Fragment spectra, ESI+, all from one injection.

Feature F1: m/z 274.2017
mz:70.0655 int:31 (C4H8N+); mz:72.0811 int:11 (C4H10N+); mz:84.0810 int:25 (C5H10N+); mz:86.0966 int:31 (C5H12N+); mz:114.0664 int:47; mz:116.0707 int:9; mz:120.0812 int:13 (C8H10N+); mz:215.0704 int:21; mz:228.1014 int:8; mz:238.1799 int:15 (C14H24NO2+); mz:256.1909 int:58 (C14H26NO3+); mz:257.0795 int:9; mz:257.1930 int:10; mz:274.2012 int:100 (C14H28NO4+ precursor)
Call: Ion C14H28NO4+, likely [M+H]+ of C14H27NO4; structure open. Estimated probability 0.74. RT = 2.1 min

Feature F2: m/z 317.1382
mz:123.0441 int:100 (C7H7O2+); mz:124.0474 int:8; mz:125.0597 int:6 (C7H9O2+); mz:133.0648 int:4 (C9H9O+); mz:137.0597 int:13 (C8H9O2+); mz:149.0598 int:29 (C9H9O2+); mz:151.0754 int:7 (C9H11O2+); mz:163.0754 int:19 (C10H11O2+); mz:175.0754 int:77 (C11H11O2+); mz:176.0788 int:10; mz:189.0910 int:6 (C12H13O2+); mz:193.0859 int:5 (C11H13O3+); mz:299.1272 int:42 (C18H19O4+); mz:300.1303 int:10
Call: The ion is C18H21O5+. Estimated probability 1.00. RT = 2.0 min

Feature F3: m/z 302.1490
mz:70.0655 int:41 (C4H8N+); mz:72.0811 int:15 (C4H10N+); mz:84.0809 int:13 (C5H10N+); mz:86.0965 int:18 (C5H12N+); mz:114.0550 int:23 (C5H8NO2+); mz:116.0707 int:27 (C5H10NO2+); mz:128.0704 int:11 (C6H10NO2+); mz:130.0653 int:12 (C9H8N+); mz:132.0808 int:21 (C9H10N+); mz:144.0809 int:16 (C10H10N+); mz:159.0918 int:100 (C10H11N2+); mz:160.0954 int:11; mz:170.0601 int:27 (C11H8NO+); mz:285.1230 int:55 (C16H17N2O3+)
Call: [M+H]+ of C16H19N3O3: trp-pro, NC(Cc1c[nH]c2ccccc12)C(=O)N1CCCC1C(=O)O, or an isomer much like it. Likely class: Carboxylic acids and derivatives. Estimated probability 0.90. RT = 2.0 min.
Candidates for C16H19N3O3 [M+H]+, with the chance of each: trp-pro, NC(Cc1c[nH]c2ccccc12)C(=O)N1CCCC1C(=O)O: 90% | other: 10%

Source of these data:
Organism: Mus musculus
Acquired on: Q Exactive
Preparation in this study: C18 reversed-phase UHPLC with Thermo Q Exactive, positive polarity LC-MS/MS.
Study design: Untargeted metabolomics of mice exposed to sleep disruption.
Treatment: sleep disruption (group not specified)
Strain: C57BL/6N
Method: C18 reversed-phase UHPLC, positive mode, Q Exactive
Dataset: ONR MouseStudy
Repository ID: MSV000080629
